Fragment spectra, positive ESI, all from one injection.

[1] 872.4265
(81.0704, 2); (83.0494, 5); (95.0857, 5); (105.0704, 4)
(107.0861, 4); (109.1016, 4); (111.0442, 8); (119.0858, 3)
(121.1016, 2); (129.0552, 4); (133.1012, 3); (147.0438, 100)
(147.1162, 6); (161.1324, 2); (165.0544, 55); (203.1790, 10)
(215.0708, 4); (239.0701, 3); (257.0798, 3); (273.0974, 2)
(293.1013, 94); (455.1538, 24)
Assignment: Likely formula C42H62O18 ([M+NH4]+, ion C42H66NO18+). Observed at 5.6 min.
Fragment ions: 455.1538 C21H27O11+ | 293.1013 C15H17O6+ | 215.0708 C13H11O3+ | 203.1790 C15H23+ | 165.0544 C9H9O3+ | 147.1162 C11H15+ | 147.0438 C9H7O2+ | 129.0552 C6H9O3+ | 111.0442 C6H7O2+ | 109.1016 C8H13+ | 107.0861 C8H11+ | 95.0857 C7H11+ | 83.0494 C5H7O+

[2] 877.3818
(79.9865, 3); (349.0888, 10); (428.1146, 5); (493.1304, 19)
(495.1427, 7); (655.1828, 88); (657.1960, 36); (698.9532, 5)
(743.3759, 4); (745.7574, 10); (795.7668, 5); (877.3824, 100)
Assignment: Likely formula C42H62O18 ([M+Na]+, ion C42H62NaO18+). Observed at 5.6 min.
Fragment ions: 877.3824 C42H62NaO18+ (precursor) | 655.1828 C27H36NaO17+ | 493.1304 C21H26NaO12+ | 349.0888 C15H18NaO8+

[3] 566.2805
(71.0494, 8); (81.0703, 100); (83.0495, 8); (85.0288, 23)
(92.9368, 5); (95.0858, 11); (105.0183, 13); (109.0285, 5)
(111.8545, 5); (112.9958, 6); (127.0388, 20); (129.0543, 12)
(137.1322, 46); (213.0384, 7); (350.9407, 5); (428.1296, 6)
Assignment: Likely formula C25H40O13 ([M+NH4]+, ion C25H44NO13+). Observed at 5.6 min.
Fragment ions: 213.0384 C9H9O6+ | 137.1322 C10H17+ | 129.0543 C6H9O3+ | 127.0388 C6H7O3+ | 109.0285 C6H5O2+ | 105.0183 C3H5O4+ | 95.0858 C7H11+ | 85.0288 C4H5O2+ | 83.0495 C5H7O+ | 81.0703 C6H9+ | 71.0494 C4H7O+

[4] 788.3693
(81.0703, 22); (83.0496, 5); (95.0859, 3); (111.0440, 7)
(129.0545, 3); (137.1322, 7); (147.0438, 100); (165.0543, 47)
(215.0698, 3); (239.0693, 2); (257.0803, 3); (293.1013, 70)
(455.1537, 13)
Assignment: Likely formula C37H54O17 ([M+NH4]+, ion C37H58NO17+). Observed at 5.7 min.
Fragment ions: 455.1537 C21H27O11+ | 293.1013 C15H17O6+ | 165.0543 C9H9O3+ | 147.0438 C9H7O2+ | 137.1322 C10H17+ | 111.0440 C6H7O2+ | 83.0496 C5H7O+ | 81.0703 C6H9+

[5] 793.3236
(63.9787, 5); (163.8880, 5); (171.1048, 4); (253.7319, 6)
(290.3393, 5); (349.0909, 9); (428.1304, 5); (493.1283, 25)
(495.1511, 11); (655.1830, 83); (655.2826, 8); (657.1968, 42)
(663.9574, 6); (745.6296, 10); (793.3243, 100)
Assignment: Likely formula C37H54O17 ([M+Na]+, ion C37H54NaO17+). Observed at 5.7 min.
Fragment ions: 793.3243 C37H54NaO17+ (precursor) | 655.1830 C27H36NaO17+ | 349.0909 C17H17O8+

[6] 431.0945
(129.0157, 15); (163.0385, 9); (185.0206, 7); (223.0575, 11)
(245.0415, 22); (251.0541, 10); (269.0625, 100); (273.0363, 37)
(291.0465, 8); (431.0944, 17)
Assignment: Likely formula C19H20O10 ([M+Na]+, ion C19H20NaO10+). Observed at 5.8 min.
Fragment ions: 431.0944 C19H20NaO10+ (precursor) | 291.0465 C12H12NaO7+ | 273.0363 C12H10NaO6+ | 269.0625 C10H14NaO7+ | 251.0541 C12H11O6+ | 245.0415 C11H10NaO5+ | 223.0575 C9H12NaO5+ | 185.0206 C9H6NaO3+ | 163.0385 C9H7O3+ | 129.0157 C3H6NaO4+

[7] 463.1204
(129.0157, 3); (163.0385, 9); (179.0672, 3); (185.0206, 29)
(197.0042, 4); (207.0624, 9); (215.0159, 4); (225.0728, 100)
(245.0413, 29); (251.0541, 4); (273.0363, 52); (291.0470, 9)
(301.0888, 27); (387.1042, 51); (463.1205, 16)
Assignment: Likely formula C20H24O11 ([M+Na]+, ion C20H24NaO11+). Observed at 5.8 min.
Fragment ions: 463.1205 C20H24NaO11+ (precursor) | 387.1042 C18H20NaO8+ loss of C2H4O3 | 301.0888 C11H18NaO8+ | 291.0470 C12H12NaO7+ | 273.0363 C12H10NaO6+ | 251.0541 C12H11O6+ | 245.0413 C11H10NaO5+ | 225.0728 C9H14NaO5+ | 207.0624 C9H12NaO4+ | 185.0206 C9H6NaO3+ | 163.0385 C9H7O3+

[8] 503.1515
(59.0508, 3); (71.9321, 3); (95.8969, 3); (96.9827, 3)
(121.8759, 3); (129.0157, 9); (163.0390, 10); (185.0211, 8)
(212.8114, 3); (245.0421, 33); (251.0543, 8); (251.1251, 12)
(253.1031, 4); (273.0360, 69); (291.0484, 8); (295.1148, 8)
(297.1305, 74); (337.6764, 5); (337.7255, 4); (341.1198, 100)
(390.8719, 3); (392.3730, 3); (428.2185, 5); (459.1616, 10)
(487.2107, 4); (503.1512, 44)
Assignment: Likely formula C23H28O11 ([M+Na]+, ion C23H28NaO11+). Observed at 6.5 min.
Fragment ions: 503.1512 C23H28NaO11+ (precursor) | 459.1616 C22H28NaO9+ loss of CO2 | 341.1198 C14H22NaO8+ | 297.1305 C13H22NaO6+ | 295.1148 C13H20NaO6+ | 273.0360 C12H10NaO6+ | 251.1251 C12H20NaO4+ | 251.0543 C12H11O6+ | 245.0421 C11H10NaO5+ | 185.0211 C9H6NaO3+ | 163.0390 C9H7O3+ | 129.0157 C3H6NaO4+

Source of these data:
Organism: Rhaphiolepis umbellata
MS platform: Orbitrap Fusion
Material: stem
Setting: botanical garden, adult live plants
Data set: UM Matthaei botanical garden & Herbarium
